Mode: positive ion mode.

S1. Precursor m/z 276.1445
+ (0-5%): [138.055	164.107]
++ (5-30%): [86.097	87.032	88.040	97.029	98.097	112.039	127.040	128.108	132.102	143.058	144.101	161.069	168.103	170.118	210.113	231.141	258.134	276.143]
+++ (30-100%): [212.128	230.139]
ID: Level 3: related to the [M+H]+ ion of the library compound, CC(C)(C)C(N)C(=O)OCC(=O)C(O)C(O)C(O)CO, with -H2O (-18.0106 Da). That gives C12H22NO6+. Treat the relationship as a lead only. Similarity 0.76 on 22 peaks. Elutes at 0.5 min.
Fragment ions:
  276.143 precursor
  258.134 C12H20NO5+ (loss of H2O)
  230.139 C11H20NO4+ (loss of CH2O2)
  212.128 C11H18NO3+ (loss of CH2O2 + H2O)
  210.113 C11H16NO3+ (loss of CH6O3)
  170.118 C9H16NO2+
  168.103 C9H14NO2+
  164.107 C10H14NO+
  144.101 C7H14NO2+
  138.055 C7H8NO2+
  132.102 C6H14NO2+
  128.108 C7H14NO+
  98.097 C6H12N+
  97.029 C5H5O2+
  86.097 C5H12N+

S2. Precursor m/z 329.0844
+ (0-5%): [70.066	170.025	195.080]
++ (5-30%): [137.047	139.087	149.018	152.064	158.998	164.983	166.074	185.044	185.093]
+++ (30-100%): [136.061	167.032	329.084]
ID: Ion formula C12H18NaO9+; adduct and structure open. Another ion of the same compound would help confirm this. Elutes at 0.5 min.
Fragment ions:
  329.084 precursor
  185.044 C8H9O5+
  167.032 C6H8NaO4+

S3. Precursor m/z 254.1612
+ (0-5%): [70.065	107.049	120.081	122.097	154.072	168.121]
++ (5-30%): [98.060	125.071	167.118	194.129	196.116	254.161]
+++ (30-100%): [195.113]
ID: Ion formula C11H20N5O2+; adduct and structure open. Class: Carboxylic acids and derivatives. Elutes at 0.7 min.
Fragment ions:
  254.161 precursor
  195.113 C10H15N2O2+ (loss of CH5N3)
  194.129 C10H16N3O+ (loss of CH4N2O)
  167.118 C9H15N2O+ (loss of C2H5N3O)
  125.071 C6H9N2O+
  98.060 C5H8NO+

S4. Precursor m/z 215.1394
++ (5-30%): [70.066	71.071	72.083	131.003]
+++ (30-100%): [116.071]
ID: Ion C10H19N2O3+, likely [M+H]+ of C10H18N2O3; structure open. Class: Carboxylic acids and derivatives. Elutes at 0.7 min.
Possible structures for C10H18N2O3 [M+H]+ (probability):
  Valylproline, CC(C)C(N)C(=O)N1CCCC1C(=O)O (0.35)
  not listed (0.65)
Fragment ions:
  116.071 C5H10NO2+ (loss of C5H9NO)

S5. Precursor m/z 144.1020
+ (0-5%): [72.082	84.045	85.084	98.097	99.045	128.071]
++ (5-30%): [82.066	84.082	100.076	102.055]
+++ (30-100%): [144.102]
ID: Ion formula C7H14NO2+; adduct and structure open. Elutes at 0.3 min.
Fragment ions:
  144.102 precursor
  128.071 C6H10NO2+ (loss of CH4)
  102.055 C4H8NO2+ (loss of C3H6)
  100.076 C5H10NO+ (loss of C2H4O)
  99.045 C5H7O2+ (loss of C2H7N)
  98.097 C6H12N+ (loss of CH2O2)
  84.082 C5H10N+ (loss of C2H4O2)
  84.045 C4H6NO+ (loss of C3H8O)
  82.066 C5H8N+ (loss of C2H6O2)

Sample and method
Source given for the study: food metagenome
Acquired on: maXis
Preparation in this study: Ethanol extraction; C18 reversed-phase UPLC with Bruker maXis Impact QTOF mass spectrometry.
Study design: Untargeted metabolomics of food samples from a human diet study, extracted with ethanol and analysed by LC-MS on a QTOF instrument.
Sample: method: C18 RP-UPLC, Bruker maXis Impact QTOF; material: food; extract: ethanol
Project: ONR - Human Diet - QTOF
